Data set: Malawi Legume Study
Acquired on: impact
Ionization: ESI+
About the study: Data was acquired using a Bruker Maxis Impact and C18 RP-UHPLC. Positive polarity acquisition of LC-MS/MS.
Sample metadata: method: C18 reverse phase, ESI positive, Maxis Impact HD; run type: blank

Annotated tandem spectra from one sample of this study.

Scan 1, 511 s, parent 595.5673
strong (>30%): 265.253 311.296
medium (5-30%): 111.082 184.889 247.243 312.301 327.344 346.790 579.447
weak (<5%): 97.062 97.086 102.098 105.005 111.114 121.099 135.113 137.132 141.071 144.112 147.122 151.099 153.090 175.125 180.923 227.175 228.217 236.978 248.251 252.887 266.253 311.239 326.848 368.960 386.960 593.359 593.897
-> Ion formula C38H75O4+; adduct and structure open. Likely class: Fatty Acyls. Estimated probability 0.97.
Peak assignments: 111.082 = C7H11O+ | 247.243 = C18H31+ | 265.253 = C18H33O+ | 311.296 = C20H39O2+

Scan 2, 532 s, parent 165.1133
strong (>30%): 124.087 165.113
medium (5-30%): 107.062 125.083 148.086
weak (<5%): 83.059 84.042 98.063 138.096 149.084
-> Ion formula C8H13N4+; adduct and structure open. Estimated probability 1.00.
Peak assignments: 107.062 = C6H7N2+ | 124.087 = C6H10N3+ | 125.083 = C5H9N4+ | 148.086 = C8H10N3+ | 165.113 = precursor

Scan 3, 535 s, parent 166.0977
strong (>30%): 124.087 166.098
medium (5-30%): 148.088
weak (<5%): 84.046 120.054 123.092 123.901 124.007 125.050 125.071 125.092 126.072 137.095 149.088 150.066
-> C8H12N3O+; most likely C8H11N3O as [M+H]+. No structure assigned. Likely class: Organonitrogen compounds. Estimated probability 0.97.
Candidates for C8H11N3O [M+H]+, with the chance of each: N-(4,6-dimethylpyrimidin-2-yl)acetamide, CC(=O)Nc1nc(C)cc(C)n1 (0.05) | N-(2,5-dimethylpyrimidin-4-yl)acetamide, CC(=O)Nc1nc(C)ncc1C (in silico) (0.05) | not listed (0.90)
Peak assignments: 123.092 = C7H11N2+ | 124.087 = C6H10N3+ | 148.088 = C8H10N3+ | 166.098 = precursor

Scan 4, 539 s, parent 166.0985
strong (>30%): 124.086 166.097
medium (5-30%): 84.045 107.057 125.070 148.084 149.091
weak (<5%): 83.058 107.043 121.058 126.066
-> C8H12N3O+; most likely C8H11N3O as [M+H]+. No structure assigned. Likely class: Organonitrogen compounds. Estimated probability 0.97.
Candidates for C8H11N3O [M+H]+, with the chance of each: N-(4,6-dimethylpyrimidin-2-yl)acetamide, CC(=O)Nc1nc(C)cc(C)n1 (0.05) | N-(2,5-dimethylpyrimidin-4-yl)acetamide, CC(=O)Nc1nc(C)ncc1C (in silico) (0.05) | not listed (0.90)
Peak assignments: 84.045 = C4H6NO+ | 124.086 = C6H10N3+ | 125.070 = C6H9N2O+ | 166.097 = precursor
